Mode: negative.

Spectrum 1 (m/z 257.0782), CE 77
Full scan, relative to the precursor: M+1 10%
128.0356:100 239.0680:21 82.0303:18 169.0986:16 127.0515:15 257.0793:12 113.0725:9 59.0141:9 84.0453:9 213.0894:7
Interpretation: Ion formula C10H13N2O6-; adduct and structure open. Class: Carboxylic acids and derivatives. Estimated probability 1.00. RT = 11.6 min.
Peak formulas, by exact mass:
m/z 257.0793 C10H13N2O6- (precursor)
m/z 239.0680 C10H11N2O5- (loss of H2O)
m/z 169.0986 C8H13N2O2- (loss of C2O4)
m/z 128.0356 C5H6NO3-
m/z 127.0515 C5H7N2O2-
m/z 113.0725 C5H9N2O-
m/z 84.0453 C4H6NO-
m/z 82.0303 C4H4NO-
m/z 59.0141 C2H3O2-

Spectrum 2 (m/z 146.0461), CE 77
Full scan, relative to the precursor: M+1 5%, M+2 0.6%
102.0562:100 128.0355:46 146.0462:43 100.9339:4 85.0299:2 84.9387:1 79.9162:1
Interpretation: C5H9NO4, seen as [M-H]-; assigned to glutamic acid, NC(CCC(=O)O)C(=O)O. Class: Carboxylic acids and derivatives. Estimated probability 0.94. RT = 11.6 min.
Peak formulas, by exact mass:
m/z 146.0462 C5H8NO4- (precursor)
m/z 128.0355 C5H6NO3- (loss of H2O)
m/z 102.0562 C4H8NO2- (loss of CO2)
Ranked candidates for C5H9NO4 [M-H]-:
glutamic acid, NC(CCC(=O)O)C(=O)O, p=94%
not listed, p=6%

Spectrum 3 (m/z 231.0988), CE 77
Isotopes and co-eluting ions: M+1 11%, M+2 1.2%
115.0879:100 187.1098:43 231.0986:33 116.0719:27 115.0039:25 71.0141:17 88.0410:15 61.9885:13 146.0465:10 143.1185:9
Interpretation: Ion formula C9H15N2O5-; adduct and structure open. Class: Carboxylic acids and derivatives. Estimated probability 1.00. RT = 11.7 min.
Peak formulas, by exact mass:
m/z 231.0986 C9H15N2O5- (precursor)
m/z 187.1098 C8H15N2O3- (loss of CO2)
m/z 146.0465 C5H8NO4- (loss of C4H7NO)
m/z 143.1185 C7H15N2O- (loss of C2O4)
m/z 116.0719 C5H10NO2-
m/z 115.0879 C5H11N2O-
m/z 115.0039 C4H3O4-
m/z 88.0410 C3H6NO2-
m/z 71.0141 C3H3O2-

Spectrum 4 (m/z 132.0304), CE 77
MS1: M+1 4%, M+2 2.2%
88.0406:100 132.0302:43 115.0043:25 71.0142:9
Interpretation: C4H7NO4, seen as [M-H]-; assigned to Aspartic acid, NC(CC(=O)O)C(=O)O. Class: Carboxylic acids and derivatives. Estimated probability 0.97. RT = 11.7 min.
Peak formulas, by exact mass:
m/z 132.0302 C4H6NO4- (precursor)
m/z 115.0043 C4H3O4- (loss of NH3)
m/z 88.0406 C3H6NO2- (loss of CO2)
m/z 71.0142 C3H3O2- (loss of CH3NO2)
Ranked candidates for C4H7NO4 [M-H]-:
Aspartic acid, NC(CC(=O)O)C(=O)O, p=97%
not listed, p=3%

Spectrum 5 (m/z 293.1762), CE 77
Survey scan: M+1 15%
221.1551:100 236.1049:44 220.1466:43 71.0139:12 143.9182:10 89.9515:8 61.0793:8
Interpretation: Formula only (level 4): ion C17H25O4-; adduct uncertain. RT = 11.7 min.
Peak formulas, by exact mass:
m/z 236.1049 C13H16O4-•
m/z 221.1551 C14H21O2- (loss of C3H4O2)
m/z 220.1466 C14H20O2-•
m/z 71.0139 C3H3O2-

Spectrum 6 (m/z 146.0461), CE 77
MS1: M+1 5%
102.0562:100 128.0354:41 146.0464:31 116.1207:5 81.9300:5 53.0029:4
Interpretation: Ion formula C5H8NO4-; adduct and structure open. Class: Carboxylic acids and derivatives. Estimated probability 1.00. RT = 11.8 min.
Peak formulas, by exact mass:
m/z 146.0464 C5H8NO4- (precursor)
m/z 128.0354 C5H6NO3- (loss of H2O)
m/z 102.0562 C4H8NO2- (loss of CO2)
m/z 53.0029 C3HO- (loss of C2H7NO3)

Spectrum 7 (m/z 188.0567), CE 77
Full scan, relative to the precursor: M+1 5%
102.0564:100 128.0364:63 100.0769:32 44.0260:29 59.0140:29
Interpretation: Ion formula C7H10NO5-; adduct and structure open. Class: Carboxylic acids and derivatives. Estimated probability 1.00. RT = 11.8 min.
Peak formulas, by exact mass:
m/z 128.0364 C5H6NO3- (loss of C2H4O2)
m/z 102.0564 C4H8NO2- (loss of C3H2O3)
m/z 100.0769 C5H10NO- (loss of C2O4)
m/z 59.0140 C2H3O2-

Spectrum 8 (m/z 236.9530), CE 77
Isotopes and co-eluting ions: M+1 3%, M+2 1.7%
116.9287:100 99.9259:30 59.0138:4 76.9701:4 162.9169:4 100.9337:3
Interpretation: No annotation. RT = 11.8 min

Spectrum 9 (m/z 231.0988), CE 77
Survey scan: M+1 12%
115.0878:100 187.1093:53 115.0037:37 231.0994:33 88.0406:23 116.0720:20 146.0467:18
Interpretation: Ion formula C9H15N2O5-; adduct and structure open. Class: Carboxylic acids and derivatives. Estimated probability 1.00. RT = 11.8 min.
Peak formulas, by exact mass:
m/z 231.0994 C9H15N2O5- (precursor)
m/z 187.1093 C8H15N2O3- (loss of CO2)
m/z 146.0467 C5H8NO4- (loss of C4H7NO)
m/z 116.0720 C5H10NO2-
m/z 115.0878 C5H11N2O-
m/z 115.0037 C4H3O4-
m/z 88.0406 C3H6NO2-

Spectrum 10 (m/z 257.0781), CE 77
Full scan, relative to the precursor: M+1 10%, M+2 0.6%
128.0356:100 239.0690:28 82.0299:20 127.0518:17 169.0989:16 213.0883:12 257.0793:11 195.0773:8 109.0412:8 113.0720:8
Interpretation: Ion formula C10H13N2O6-; adduct and structure open. Class: Carboxylic acids and derivatives. Estimated probability 1.00. RT = 11.8 min.
Peak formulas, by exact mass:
m/z 257.0793 C10H13N2O6- (precursor)
m/z 213.0883 C9H13N2O4- (loss of CO2)
m/z 195.0773 C9H11N2O3- (loss of CH2O3)
m/z 169.0989 C8H13N2O2- (loss of C2O4)
m/z 128.0356 C5H6NO3-
m/z 127.0518 C5H7N2O2-
m/z 113.0720 C5H9N2O-
m/z 109.0412 C5H5N2O-
m/z 82.0299 C4H4NO-

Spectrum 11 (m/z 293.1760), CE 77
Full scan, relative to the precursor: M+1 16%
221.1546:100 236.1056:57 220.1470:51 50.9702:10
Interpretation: Likely formula C17H26O4 ([M-H]-, ion C17H25O4-). Estimated probability 0.97. RT = 11.8 min.
Peak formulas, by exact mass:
m/z 236.1056 C13H16O4-•
m/z 221.1546 C14H21O2- (loss of C3H4O2)
m/z 220.1470 C14H20O2-•
Ranked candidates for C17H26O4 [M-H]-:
CC(C)(C)C1=CC(O)(CCC(=O)O)C=C(C(C)(C)C)C1=O, p=36%
CCOC(=O)C1=CC(O)(C(C)(C)C)C(=O)C(C(C)(C)C)=C1, p=4%
(3,5-ditert-butyl-4-hydroxyphenyl) 3-hydroxypropanoate, CC(C)(C)c1cc(OC(=O)CCO)cc(C(C)(C)C)c1O, p=4%
not listed, p=56%

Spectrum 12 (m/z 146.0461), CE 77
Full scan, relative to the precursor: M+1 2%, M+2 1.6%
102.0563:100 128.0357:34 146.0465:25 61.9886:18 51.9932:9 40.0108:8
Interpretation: Ion formula C5H8NO4-; adduct and structure open. Class: Carboxylic acids and derivatives. Estimated probability 1.00. RT = 11.8 min.
Peak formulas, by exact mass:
m/z 146.0465 C5H8NO4- (precursor)
m/z 128.0357 C5H6NO3- (loss of H2O)
m/z 102.0563 C4H8NO2- (loss of CO2)

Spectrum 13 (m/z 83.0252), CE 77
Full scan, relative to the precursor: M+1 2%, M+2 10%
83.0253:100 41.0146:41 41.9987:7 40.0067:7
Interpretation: Likely formula C3H4N2O ([M-H]-, ion C3H3N2O-). Estimated probability 0.96. RT = 11.8 min.
Peak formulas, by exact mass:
m/z 83.0253 C3H3N2O- (precursor)
m/z 41.9987 CNO- (loss of C2H3N)
Ranked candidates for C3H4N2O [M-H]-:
N-cyanoacetamide, CC(=O)NC#N, p=31%
not listed, p=69%

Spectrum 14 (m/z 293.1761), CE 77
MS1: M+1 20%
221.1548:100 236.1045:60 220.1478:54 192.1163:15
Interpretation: Likely formula C17H26O4 ([M-H]-, ion C17H25O4-). Estimated probability 0.97. RT = 11.9 min.
Peak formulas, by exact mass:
m/z 221.1548 C14H21O2- (loss of C3H4O2)
m/z 220.1478 C14H20O2-•
m/z 192.1163 C12H16O2-•
Ranked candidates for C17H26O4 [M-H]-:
CC(C)(C)C1=CC(O)(CCC(=O)O)C=C(C(C)(C)C)C1=O, p=36%
CCOC(=O)C1=CC(O)(C(C)(C)C)C(=O)C(C(C)(C)C)=C1, p=4%
(3,5-ditert-butyl-4-hydroxyphenyl) 3-hydroxypropanoate, CC(C)(C)c1cc(OC(=O)CCO)cc(C(C)(C)C)c1O, p=4%
not listed, p=56%

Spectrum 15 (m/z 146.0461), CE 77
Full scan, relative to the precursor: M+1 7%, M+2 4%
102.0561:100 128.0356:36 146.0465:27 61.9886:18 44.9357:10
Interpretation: Ion formula C5H8NO4-; adduct and structure open. Estimated probability 1.00. RT = 11.9 min.
Peak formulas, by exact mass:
m/z 146.0465 C5H8NO4- (precursor)
m/z 128.0356 C5H6NO3- (loss of H2O)
m/z 102.0561 C4H8NO2- (loss of CO2)

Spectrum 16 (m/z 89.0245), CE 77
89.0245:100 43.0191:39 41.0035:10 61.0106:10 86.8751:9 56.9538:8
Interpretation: Ion formula C3H5O3-; adduct and structure open. Estimated probability 1.00. RT = 11.9 min.
Peak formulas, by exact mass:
m/z 89.0245 C3H5O3- (precursor)
m/z 43.0191 C2H3O- (loss of CH2O2)
m/z 41.0035 C2HO- (loss of CH4O2)

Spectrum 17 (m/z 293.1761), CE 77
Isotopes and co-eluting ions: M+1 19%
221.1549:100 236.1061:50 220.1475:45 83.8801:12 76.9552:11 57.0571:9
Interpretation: Precursor ion composition C17H25O4-; no structure assigned. RT = 11.9 min.
Peak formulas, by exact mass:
m/z 236.1061 C13H16O4-•
m/z 221.1549 C14H21O2- (loss of C3H4O2)
m/z 220.1475 C14H20O2-•

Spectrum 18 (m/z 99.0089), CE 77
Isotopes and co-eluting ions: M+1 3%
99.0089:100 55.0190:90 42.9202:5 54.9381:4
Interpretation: Likely formula C4H4O3 ([M-H]-, ion C4H3O3-). Estimated probability 0.96. RT = 11.9 min.
Peak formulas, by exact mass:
m/z 99.0089 C4H3O3- (precursor)
m/z 55.0190 C3H3O- (loss of CO2)
Ranked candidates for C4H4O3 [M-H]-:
Succinic anhydride, O=C1CCC(=O)O1, p=8%
4-oxooxetane-2-carbaldehyde, O=CC1CC(=O)O1, p=8%
O=C(O)C1=CC1O (in silico), p=3%
O=C(O)C1C2OC21 (in silico), p=3%
not listed, p=78%

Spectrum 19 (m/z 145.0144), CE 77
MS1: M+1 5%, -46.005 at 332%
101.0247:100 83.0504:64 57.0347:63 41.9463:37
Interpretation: Ion formula C5H5O5-; adduct and structure open. Estimated probability 1.00. RT = 12.0 min.
Peak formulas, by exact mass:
m/z 101.0247 C4H5O3- (loss of CO2)
m/z 57.0347 C3H5O- (loss of C2O4)

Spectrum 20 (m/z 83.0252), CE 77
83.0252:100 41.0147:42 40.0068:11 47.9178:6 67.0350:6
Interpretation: Ion formula C3H3N2O-; adduct and structure open. Estimated probability 1.00. RT = 12.1 min.
Ranked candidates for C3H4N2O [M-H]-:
1,3-Dihydroimidazol-2-one, O=c1[nH]cc[nH]1, p=28%
4H-1,3-oxazol-5-imine, N=C1CN=CO1, p=6%
Cyanoacetamide, N#CCC(N)=O, p=5%
not listed, p=61%

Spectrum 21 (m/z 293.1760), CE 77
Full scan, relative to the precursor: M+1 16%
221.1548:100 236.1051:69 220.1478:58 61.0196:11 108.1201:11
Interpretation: Likely formula C17H26O4 ([M-H]-, ion C17H25O4-). Estimated probability 0.97. RT = 12.1 min.
Peak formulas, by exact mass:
m/z 236.1051 C13H16O4-•
m/z 221.1548 C14H21O2- (loss of C3H4O2)
m/z 220.1478 C14H20O2-•
Ranked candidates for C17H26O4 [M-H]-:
CC(C)(C)C1=CC(O)(CCC(=O)O)C=C(C(C)(C)C)C1=O, p=36%
CCOC(=O)C1=CC(O)(C(C)(C)C)C(=O)C(C(C)(C)C)=C1, p=4%
(3,5-ditert-butyl-4-hydroxyphenyl) 3-hydroxypropanoate, CC(C)(C)c1cc(OC(=O)CCO)cc(C(C)(C)C)c1O, p=4%
not listed, p=56%

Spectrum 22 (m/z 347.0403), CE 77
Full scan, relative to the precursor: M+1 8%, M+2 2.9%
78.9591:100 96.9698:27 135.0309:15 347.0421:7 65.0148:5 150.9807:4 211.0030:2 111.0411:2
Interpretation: Putatively Inosine-5'-monophosphate (C10H13N4O8P, [M-H]-): C(OP(=O)(O)O)C1OC(n2cnc3c(=O)[nH]cnc32)C(O)C1O. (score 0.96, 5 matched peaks). RT = 12.1 min.
Peak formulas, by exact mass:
m/z 347.0421 C10H12N4O8P- (precursor)
m/z 211.0030 C6H4N4O3P-
m/z 96.9698 H2O4P- dihydrogen phosphate
m/z 78.9591 O3P- metaphosphate

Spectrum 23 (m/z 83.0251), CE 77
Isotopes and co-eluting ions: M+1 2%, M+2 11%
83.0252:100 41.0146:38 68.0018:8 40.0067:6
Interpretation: Likely formula C3H4N2O ([M-H]-, ion C3H3N2O-). Estimated probability 0.99. RT = 12.1 min.
Peak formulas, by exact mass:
m/z 83.0252 C3H3N2O- (precursor)
m/z 68.0018 C2N2O-•
Ranked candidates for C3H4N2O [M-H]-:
N-cyanoacetamide, CC(=O)NC#N, p=43%
not listed, p=57%

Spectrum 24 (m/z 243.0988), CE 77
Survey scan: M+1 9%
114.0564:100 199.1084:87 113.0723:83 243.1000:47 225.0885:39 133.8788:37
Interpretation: Likely formula C10H16N2O5 ([M-H]-, ion C10H15N2O5-). Class: Carboxylic acids and derivatives. Estimated probability 1.00. RT = 12.1 min.
Peak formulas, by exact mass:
m/z 243.1000 C10H15N2O5- (precursor)
m/z 225.0885 C10H13N2O4- (loss of H2O)
m/z 199.1084 C9H15N2O3- (loss of CO2)
m/z 114.0564 C5H8NO2-
m/z 113.0723 C5H9N2O-
Ranked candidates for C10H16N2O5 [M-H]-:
Prolylglutamic acid, O=C(O)CCC(NC(=O)C1CCCN1)C(=O)O, p=48%
not listed, p=52%

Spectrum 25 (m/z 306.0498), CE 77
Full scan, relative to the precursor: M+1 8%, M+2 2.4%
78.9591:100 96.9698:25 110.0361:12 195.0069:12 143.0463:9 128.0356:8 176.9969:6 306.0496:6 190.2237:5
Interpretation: 2'-deoxycytidine 5'-monophosphate, C9H14N3O7P, [M-H]-, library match (level 2). SMILES Nc1ccn(C2CC(O)C(COP(=O)(O)O)O2)c(=O)n1. Belongs to Nucleosides, nucleotides, and analogues / Pyrimidine nucleotides. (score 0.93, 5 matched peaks). RT = 12.1 min.
Peak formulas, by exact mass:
m/z 306.0496 C9H13N3O7P- (precursor)
m/z 195.0069 C5H8O6P-
m/z 176.9969 C5H6O5P-
m/z 110.0361 C4H4N3O-
m/z 96.9698 H2O4P- dihydrogen phosphate
m/z 78.9591 O3P- metaphosphate

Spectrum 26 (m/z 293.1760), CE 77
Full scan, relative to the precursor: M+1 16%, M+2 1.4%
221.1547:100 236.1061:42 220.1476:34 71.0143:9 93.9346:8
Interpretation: Ion formula C17H25O4-; adduct and structure open. Estimated probability 1.00. RT = 12.2 min.
Peak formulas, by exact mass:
m/z 236.1061 C13H16O4-•
m/z 221.1547 C14H21O2- (loss of C3H4O2)
m/z 220.1476 C14H20O2-•
m/z 71.0143 C3H3O2-

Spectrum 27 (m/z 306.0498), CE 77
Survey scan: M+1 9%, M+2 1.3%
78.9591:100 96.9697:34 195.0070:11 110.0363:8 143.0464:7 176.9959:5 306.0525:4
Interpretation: 2'-deoxycytidine 5'-monophosphate, C9H14N3O7P, [M-H]-, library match (level 2). SMILES Nc1ccn(C2CC(O)C(COP(=O)(O)O)O2)c(=O)n1. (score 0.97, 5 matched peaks). RT = 12.3 min.
Peak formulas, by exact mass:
m/z 306.0525 C9H13N3O7P- (precursor)
m/z 195.0070 C5H8O6P-
m/z 176.9959 C5H6O5P-
m/z 110.0363 C4H4N3O-
m/z 96.9697 H2O4P- dihydrogen phosphate
m/z 78.9591 O3P- metaphosphate

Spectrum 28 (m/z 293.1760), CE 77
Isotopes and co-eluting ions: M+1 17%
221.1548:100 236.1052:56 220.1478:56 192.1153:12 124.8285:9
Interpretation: The ion is best explained as C17H25O4-. RT = 12.3 min.
Peak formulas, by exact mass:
m/z 236.1052 C13H16O4-•
m/z 221.1548 C14H21O2- (loss of C3H4O2)
m/z 220.1478 C14H20O2-•
m/z 192.1153 C12H16O2-•

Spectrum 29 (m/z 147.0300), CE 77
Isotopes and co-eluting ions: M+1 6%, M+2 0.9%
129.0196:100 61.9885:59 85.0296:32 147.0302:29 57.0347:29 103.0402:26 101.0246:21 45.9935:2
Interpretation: Level 2: 2-Hydroxyglutaric acid | C5H8O5 | [M-H]- | O=C(O)CCC(O)C(=O)O. Compound class: Hydroxy acids and derivatives. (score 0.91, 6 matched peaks). RT = 12.3 min.
Peak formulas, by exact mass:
m/z 147.0302 C5H7O5- (precursor)
m/z 129.0196 C5H5O4- (loss of H2O)
m/z 103.0402 C4H7O3- (loss of CO2)
m/z 101.0246 C4H5O3- (loss of CH2O2)
m/z 85.0296 C4H5O2- (loss of CH2O3)
m/z 57.0347 C3H5O- (loss of C2H2O4)

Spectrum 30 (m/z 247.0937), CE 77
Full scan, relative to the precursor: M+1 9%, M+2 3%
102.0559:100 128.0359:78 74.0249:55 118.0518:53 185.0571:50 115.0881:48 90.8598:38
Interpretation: Ion formula C9H15N2O6-; adduct and structure open. Estimated probability 1.00. RT = 12.3 min.
Peak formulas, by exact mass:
m/z 185.0571 C7H9N2O4- (loss of C2H6O2)
m/z 128.0359 C5H6NO3-
m/z 118.0518 C4H8NO3-
m/z 115.0881 C5H11N2O-
m/z 102.0559 C4H8NO2-
m/z 74.0249 C2H4NO2-

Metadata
Source: Escherichia coli
Mass spectrometer: Thermo Orbitrap Exploris 240
This injection: strain: clinical isolate; time: 0 h; dose: 4x MIC; material: bacterial cell pellet
Study: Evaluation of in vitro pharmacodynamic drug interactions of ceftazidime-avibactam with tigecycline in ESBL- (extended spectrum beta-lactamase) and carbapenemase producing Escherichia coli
